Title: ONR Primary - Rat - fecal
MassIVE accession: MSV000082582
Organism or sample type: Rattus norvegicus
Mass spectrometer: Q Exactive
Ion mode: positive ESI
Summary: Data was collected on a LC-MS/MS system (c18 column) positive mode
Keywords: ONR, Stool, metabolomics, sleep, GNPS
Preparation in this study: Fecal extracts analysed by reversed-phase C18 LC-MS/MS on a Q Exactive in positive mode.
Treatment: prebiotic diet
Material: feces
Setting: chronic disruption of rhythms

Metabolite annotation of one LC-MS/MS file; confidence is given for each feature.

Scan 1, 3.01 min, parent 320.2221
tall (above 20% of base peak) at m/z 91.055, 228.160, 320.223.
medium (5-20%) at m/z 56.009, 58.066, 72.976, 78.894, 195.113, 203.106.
Ion formula C19H30NO3+; adduct and structure open.
Peak formulas, by exact mass: m/z 58.066 C3H8N+; m/z 91.055 C7H7+; m/z 203.106 C13H15O2+ (C6H15NO lost); m/z 228.160 C12H22NO3+ (C7H8 lost); m/z 320.223 C19H30NO3+ precursor

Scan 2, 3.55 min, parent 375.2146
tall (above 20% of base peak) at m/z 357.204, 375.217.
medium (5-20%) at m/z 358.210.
Ion C20H32NaO5+, likely [M+Na]+ of C20H32O5; structure open.
Peak formulas, by exact mass: m/z 357.204 C20H30NaO4+ (H2O lost); m/z 375.217 C20H32NaO5+ precursor
Ranked candidates for C20H32O5 [M+Na]+: Prostaglandin E2, CCCCCC(O)C=CC1C(O)CC(=O)C1CC=CCCCC(=O)O, p=49%; PGI2, CCCCCC(O)C=CC1C(O)CC2OC(=CCCCC(=O)O)CC21, p=26%; PGD2 (LMFA03010004), CCCCCC(O)C=CC1C(=O)CC(O)C1CC=CCCCC(=O)O, p=7%; Prostaglandin H2, CCCCCC(O)C=CC1C2CC(OO2)C1CC=CCCCC(=O)O, p=5%; not listed, p=13%

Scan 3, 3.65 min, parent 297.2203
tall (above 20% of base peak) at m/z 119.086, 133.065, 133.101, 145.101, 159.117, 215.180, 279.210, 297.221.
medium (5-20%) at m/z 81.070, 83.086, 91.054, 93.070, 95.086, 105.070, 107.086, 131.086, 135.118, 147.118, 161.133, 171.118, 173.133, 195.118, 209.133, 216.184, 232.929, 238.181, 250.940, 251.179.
Ion formula probably C21H29O+.
Peak formulas, by exact mass: m/z 81.070 C6H9+; m/z 83.086 C6H11+; m/z 91.054 C7H7+; m/z 93.070 C7H9+; m/z 95.086 C7H11+; m/z 105.070 C8H9+ (C13H20O lost); m/z 107.086 C8H11+ (C13H18O lost); m/z 119.086 C9H11+ (C12H18O lost); m/z 131.086 C10H11+ (C11H18O lost); m/z 133.065 C9H9O+ (C12H20 lost); m/z 133.101 C10H13+ (C11H16O lost); m/z 135.118 C10H15+ (C11H14O lost); m/z 145.101 C11H13+ (C10H16O lost); m/z 147.118 C11H15+ (C10H14O lost); m/z 159.117 C12H15+ (C9H14O lost); m/z 161.133 C12H17+ (C9H12O lost); m/z 171.118 C13H15+ (C8H14O lost); m/z 173.133 C13H17+ (C8H12O lost); m/z 195.118 C15H15+ (C6H14O lost); m/z 209.133 C16H17+ (C5H12O lost); m/z 215.180 C16H23+ (C5H6O lost); m/z 251.179 C19H23+ (C2H6O lost); m/z 279.210 C21H27+ (H2O lost); m/z 297.221 C21H29O+ precursor

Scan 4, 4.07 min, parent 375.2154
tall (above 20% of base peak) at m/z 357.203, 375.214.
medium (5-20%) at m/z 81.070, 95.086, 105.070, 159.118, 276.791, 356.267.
Ion C20H32NaO5+, likely [M+Na]+ of C20H32O5; structure open.
Peak formulas, by exact mass: m/z 81.070 C6H9+; m/z 95.086 C7H11+; m/z 105.070 C8H9+; m/z 159.118 C12H15+; m/z 357.203 C20H30NaO4+ (H2O lost); m/z 375.214 C20H32NaO5+ precursor

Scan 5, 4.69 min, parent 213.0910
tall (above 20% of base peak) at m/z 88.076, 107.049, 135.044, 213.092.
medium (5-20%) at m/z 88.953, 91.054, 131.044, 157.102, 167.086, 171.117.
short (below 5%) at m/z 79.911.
Ion C14H13O2+, likely [M+H]+ of C14H12O2; structure open.
Peak formulas, by exact mass: m/z 91.054 C7H7+ (C7H6O2 lost); m/z 107.049 C7H7O+ (C7H6O lost); m/z 135.044 C8H7O2+ (C6H6 lost); m/z 157.102 C12H13+ (C2O2 lost); m/z 167.086 C13H11+ (CH2O2 lost); m/z 213.092 C14H13O2+ precursor
Ranked candidates for C14H12O2 [M+H]+: Pinosylvin, Oc1cc(O)cc(C=Cc2ccccc2)c1, p=30%; 4-[(E)-2-phenylethenyl]benzene-1,2-diol, Oc1ccc(C=Cc2ccccc2)cc1O, p=15%; 2-(2-phenylethenyl)benzene-1,4-diol, Oc1ccc(O)c(C=Cc2ccccc2)c1, p=7%; 4-[(E)-2-phenylethenyl]benzene-1,3-diol, Oc1ccc(C=Cc2ccccc2)c(O)c1, p=3%; not listed, p=45%
